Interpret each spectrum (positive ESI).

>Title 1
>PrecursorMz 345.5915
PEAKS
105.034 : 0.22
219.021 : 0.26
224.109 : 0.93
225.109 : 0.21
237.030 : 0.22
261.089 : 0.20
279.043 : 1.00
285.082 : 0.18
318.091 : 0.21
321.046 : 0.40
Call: Not annotated. RT = 2.7 min

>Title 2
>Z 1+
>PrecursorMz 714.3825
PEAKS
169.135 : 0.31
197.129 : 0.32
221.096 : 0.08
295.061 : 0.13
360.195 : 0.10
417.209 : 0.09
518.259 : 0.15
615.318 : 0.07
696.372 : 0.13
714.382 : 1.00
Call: Ion formula C35H52N7O9+; adduct and structure open. RT = 3.5 min

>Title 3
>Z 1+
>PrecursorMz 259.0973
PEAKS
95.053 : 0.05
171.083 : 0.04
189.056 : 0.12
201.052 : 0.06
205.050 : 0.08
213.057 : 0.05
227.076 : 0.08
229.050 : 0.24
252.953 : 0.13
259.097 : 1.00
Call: Assigned ions: 229.050 C13H9O4+, 213.057 C13H9O3+, 205.050 C11H9O4+, 189.056 C11H9O3+. Ion formula C15H15O4+; adduct and structure open. RT = 2.9 min.
Structure candidates for C15H14O4 [M+H]+, most likely first: 5-Methoxyseselin, COc1cc2c(c3oc(=O)ccc13)C=CC(C)(C)O2 (10%); 4-methoxy-8,8-dimethylpyrano[2,3-f]chromen-2-one, COc1cc(=O)oc2c3c(ccc12)OC(C)(C)C=C3 (8%); Xanthoxyletin, COc1c2c(cc3oc(=O)ccc13)OC(C)(C)C=C2 (7%); 3-methoxy-8,8-dimethylpyrano[2,3-f]chromen-2-one, COc1cc2ccc3c(c2oc1=O)C=CC(C)(C)O3 (5%); 5-methoxy-2,2-dimethylpyrano[3,2-h]chromen-9-one, COc1cc2ccc(=O)oc2c2c1C=CC(C)(C)O2 (3%); not listed (67%)

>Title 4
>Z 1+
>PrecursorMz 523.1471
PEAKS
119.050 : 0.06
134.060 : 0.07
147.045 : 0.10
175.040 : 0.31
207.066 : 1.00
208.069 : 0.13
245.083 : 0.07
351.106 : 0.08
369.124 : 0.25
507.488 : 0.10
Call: Fragments: 207.066 C11H11O4+, 175.040 C10H7O3+. C24H27O13+; most likely C24H26O13 as [M+H]+. No structure assigned. RT = 3.1 min

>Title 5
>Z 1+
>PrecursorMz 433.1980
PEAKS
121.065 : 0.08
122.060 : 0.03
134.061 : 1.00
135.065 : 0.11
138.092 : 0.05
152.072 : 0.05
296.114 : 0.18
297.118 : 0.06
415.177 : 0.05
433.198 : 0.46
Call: Assigned ions: 296.114 C14H18NO6+, 134.061 C8H8NO+, 121.065 C8H9O+. C22H29N2O7+; most likely C22H28N2O7 as [M+H]+. No structure assigned. Class: Benzene and substituted derivatives. RT = 2.5 min.
Structure candidates for C22H28N2O7 [M+H]+, most likely first: CNc1ccccc1C(=O)OCC1OC(Oc2ccc(CCN)cc2)C(O)C(O)C1O (in silico) (19%); not listed (81%)

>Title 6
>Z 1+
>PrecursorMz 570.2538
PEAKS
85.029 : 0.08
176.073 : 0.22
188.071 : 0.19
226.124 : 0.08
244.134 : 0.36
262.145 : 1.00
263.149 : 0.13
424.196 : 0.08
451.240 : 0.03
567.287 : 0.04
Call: Main product ions: 262.145 C15H20NO3+, 244.134 C15H18NO2+. C27H40NO12+; most likely C27H39NO12 as [M+H]+. No structure assigned. RT = 3.3 min

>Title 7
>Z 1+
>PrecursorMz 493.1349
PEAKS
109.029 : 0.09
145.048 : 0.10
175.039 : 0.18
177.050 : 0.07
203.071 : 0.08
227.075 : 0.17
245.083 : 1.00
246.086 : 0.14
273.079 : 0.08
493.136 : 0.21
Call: Fragments: 273.079 C15H13O5+, 245.083 C14H13O4+, 203.071 C12H11O3+, 175.039 C10H7O3+, 109.029 C6H5O2+. Ion formula C23H25O12+; adduct and structure open. RT = 2.9 min

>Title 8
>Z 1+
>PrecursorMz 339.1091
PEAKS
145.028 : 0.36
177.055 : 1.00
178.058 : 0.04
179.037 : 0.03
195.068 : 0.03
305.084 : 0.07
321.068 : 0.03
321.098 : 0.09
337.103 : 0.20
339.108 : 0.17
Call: Peaks explained: 321.098 C16H17O7+, 177.055 C10H9O3+, 145.028 C9H5O2+. Ion formula C16H19O8+; adduct and structure open. RT = 2.8 min

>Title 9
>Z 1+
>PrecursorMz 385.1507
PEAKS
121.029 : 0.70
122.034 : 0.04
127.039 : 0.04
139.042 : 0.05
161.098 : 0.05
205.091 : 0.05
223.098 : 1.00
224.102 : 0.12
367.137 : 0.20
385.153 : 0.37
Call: Ion formula C18H25O9+; adduct and structure open. RT = 2.5 min

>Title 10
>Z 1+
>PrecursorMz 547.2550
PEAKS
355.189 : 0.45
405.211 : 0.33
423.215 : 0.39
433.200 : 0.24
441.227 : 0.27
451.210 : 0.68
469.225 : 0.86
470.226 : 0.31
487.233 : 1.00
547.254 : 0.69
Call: Main product ions: 487.233 C27H35O8+, 469.225 C27H33O7+, 451.210 C27H31O6+, 441.227 C26H33O6+, 433.200 C27H29O5+. Ion formula C29H39O10+; adduct and structure open. RT = 3.7 min

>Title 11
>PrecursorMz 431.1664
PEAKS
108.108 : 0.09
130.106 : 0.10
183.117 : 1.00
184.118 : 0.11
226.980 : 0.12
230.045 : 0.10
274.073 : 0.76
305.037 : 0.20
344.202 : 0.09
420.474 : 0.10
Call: Unassigned. RT = 3.5 min

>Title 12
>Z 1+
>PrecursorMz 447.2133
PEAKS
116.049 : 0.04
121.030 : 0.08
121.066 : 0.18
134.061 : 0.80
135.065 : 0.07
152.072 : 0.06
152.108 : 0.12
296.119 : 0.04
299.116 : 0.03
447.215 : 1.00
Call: Fragments: 134.061 C8H8NO+, 121.066 C8H9O+. C23H31N2O7+; most likely C23H30N2O7 as [M+H]+. No structure assigned. RT = 2.6 min.
Structure candidates for C23H30N2O7 [M+H]+, most likely first: CNCCc1ccc(OC2OC(COC(=O)c3ccccc3NC)C(O)C(O)C2O)cc1 (in silico) (18%); not listed (82%)

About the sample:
Sample origin: Citrus sinensis
MS platform: maXis 4G
Preparation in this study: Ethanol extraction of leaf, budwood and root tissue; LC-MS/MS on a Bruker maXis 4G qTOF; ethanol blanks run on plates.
Sample: health: Sick; strain: Hamlin scion; setting: orchard grove; disease rating: 3.5; extract: ethanol; genotype: rootstock Swingle; material: Roots
Project: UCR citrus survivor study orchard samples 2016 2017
